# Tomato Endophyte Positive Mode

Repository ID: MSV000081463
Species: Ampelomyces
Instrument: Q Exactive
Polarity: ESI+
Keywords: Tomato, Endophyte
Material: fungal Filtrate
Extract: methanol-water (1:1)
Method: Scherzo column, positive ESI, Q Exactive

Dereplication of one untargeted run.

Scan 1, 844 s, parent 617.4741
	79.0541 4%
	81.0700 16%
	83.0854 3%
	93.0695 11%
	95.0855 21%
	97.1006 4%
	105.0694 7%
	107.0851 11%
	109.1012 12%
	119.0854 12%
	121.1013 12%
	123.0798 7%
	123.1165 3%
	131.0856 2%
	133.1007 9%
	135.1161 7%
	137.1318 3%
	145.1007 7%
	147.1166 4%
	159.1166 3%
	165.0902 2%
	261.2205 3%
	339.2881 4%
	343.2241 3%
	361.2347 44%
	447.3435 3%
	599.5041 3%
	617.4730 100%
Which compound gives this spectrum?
Ion C36H66NaO6+, likely [M+Na]+ of C36H66O6; structure open. Confidence 0.90.
Assigned peaks: 79.0541 = C6H7+; 81.0700 = C6H9+; 83.0854 = C6H11+; 93.0695 = C7H9+; 95.0855 = C7H11+; 97.1006 = C7H13+; 105.0694 = C8H9+; 107.0851 = C8H11+; 109.1012 = C8H13+; 119.0854 = C9H11+; 121.1013 = C9H13+; 123.0798 = C8H11O+; 123.1165 = C9H15+; 131.0856 = C10H11+; 133.1007 = C10H13+; 135.1161 = C10H15+; 137.1318 = C10H17+; 145.1007 = C11H13+; 147.1166 = C11H15+; 159.1166 = C12H15+; 165.0902 = C10H13O2+; 261.2205 = C18H29O+; 343.2241 = C20H32NaO3+; 361.2347 = C20H34NaO4+; 447.3435 = C26H48NaO4+; 617.4730 = C36H66NaO6+ (precursor)

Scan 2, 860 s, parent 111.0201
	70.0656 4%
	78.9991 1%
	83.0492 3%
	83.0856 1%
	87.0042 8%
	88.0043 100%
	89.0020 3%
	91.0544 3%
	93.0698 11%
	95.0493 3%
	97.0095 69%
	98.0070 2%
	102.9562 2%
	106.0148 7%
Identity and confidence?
No confident match or formula.

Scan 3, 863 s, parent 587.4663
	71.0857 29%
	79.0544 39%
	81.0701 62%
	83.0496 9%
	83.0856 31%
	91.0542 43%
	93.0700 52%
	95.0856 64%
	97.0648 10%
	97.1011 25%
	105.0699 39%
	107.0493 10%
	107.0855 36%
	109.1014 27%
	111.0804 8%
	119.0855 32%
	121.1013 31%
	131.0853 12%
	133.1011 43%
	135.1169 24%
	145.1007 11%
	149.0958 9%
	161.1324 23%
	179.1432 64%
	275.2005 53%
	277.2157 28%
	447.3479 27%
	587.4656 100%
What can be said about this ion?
Precursor ion composition C37H63O5+; no structure assigned.
Assigned peaks: 71.0857 = C5H11+; 79.0544 = C6H7+; 81.0701 = C6H9+; 83.0496 = C5H7O+; 83.0856 = C6H11+; 91.0542 = C7H7+; 93.0700 = C7H9+; 95.0856 = C7H11+; 97.0648 = C6H9O+; 97.1011 = C7H13+; 105.0699 = C8H9+; 107.0493 = C7H7O+; 107.0855 = C8H11+; 109.1014 = C8H13+; 111.0804 = C7H11O+; 119.0855 = C9H11+; 121.1013 = C9H13+; 131.0853 = C10H11+; 133.1011 = C10H13+; 135.1169 = C10H15+; 145.1007 = C11H13+; 149.0958 = C10H13O+; 161.1324 = C12H17+; 179.1432 = C12H19O+; 275.2005 = C18H27O2+; 277.2157 = C18H29O2+; 447.3479 = C28H47O4+; 587.4656 = C37H63O5+ (precursor)

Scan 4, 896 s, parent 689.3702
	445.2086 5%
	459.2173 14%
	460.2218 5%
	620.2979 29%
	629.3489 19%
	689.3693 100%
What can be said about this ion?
No annotation.

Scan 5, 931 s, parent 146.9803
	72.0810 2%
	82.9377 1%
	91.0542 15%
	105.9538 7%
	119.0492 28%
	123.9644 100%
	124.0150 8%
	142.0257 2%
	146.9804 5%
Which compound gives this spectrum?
Not annotated.

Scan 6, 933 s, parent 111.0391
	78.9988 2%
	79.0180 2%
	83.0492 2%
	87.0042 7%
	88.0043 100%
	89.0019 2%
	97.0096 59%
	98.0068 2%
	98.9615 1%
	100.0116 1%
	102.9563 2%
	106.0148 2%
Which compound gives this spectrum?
No annotation.

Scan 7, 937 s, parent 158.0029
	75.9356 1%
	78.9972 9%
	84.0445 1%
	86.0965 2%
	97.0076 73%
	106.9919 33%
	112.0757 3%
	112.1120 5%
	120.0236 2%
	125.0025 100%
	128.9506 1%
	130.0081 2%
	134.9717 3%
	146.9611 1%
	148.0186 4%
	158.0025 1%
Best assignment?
No confident match or formula.

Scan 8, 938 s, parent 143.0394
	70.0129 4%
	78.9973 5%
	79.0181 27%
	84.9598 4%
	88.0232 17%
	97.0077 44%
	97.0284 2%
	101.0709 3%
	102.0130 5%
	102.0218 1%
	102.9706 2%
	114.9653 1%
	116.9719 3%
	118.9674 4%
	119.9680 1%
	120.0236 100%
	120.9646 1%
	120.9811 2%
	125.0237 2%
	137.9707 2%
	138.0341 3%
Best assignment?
Not annotated.

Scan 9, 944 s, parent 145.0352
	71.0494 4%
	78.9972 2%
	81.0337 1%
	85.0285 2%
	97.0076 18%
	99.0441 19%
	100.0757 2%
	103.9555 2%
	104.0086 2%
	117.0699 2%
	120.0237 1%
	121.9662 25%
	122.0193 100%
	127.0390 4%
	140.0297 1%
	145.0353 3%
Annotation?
No annotation.

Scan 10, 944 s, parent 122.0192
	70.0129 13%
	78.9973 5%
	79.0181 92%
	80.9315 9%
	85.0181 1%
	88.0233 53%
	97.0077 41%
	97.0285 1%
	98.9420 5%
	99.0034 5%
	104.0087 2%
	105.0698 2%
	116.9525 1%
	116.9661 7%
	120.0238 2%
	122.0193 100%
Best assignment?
Unknown.

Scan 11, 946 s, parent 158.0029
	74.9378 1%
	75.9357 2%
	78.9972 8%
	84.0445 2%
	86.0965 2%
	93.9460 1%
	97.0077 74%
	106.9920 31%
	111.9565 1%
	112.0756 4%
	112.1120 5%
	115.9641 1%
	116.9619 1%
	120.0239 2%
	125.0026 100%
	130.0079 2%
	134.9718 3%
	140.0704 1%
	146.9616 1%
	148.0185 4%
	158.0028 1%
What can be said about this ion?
Unknown.

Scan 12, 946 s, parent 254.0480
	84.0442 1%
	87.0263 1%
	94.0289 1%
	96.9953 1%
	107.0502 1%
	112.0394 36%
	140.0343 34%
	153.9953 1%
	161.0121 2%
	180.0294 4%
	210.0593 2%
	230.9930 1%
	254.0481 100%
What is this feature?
Formula only (level 4): C11H11NO4S, [M+H]+.
Assigned peaks: 112.0394 = C5H6NO2+; 140.0343 = C6H6NO3+; 180.0294 = C8H6NO4+ loss of C3H6S; 210.0593 = C10H12NO2S+ loss of CO2; 254.0481 = C11H12NO4S+ (precursor)
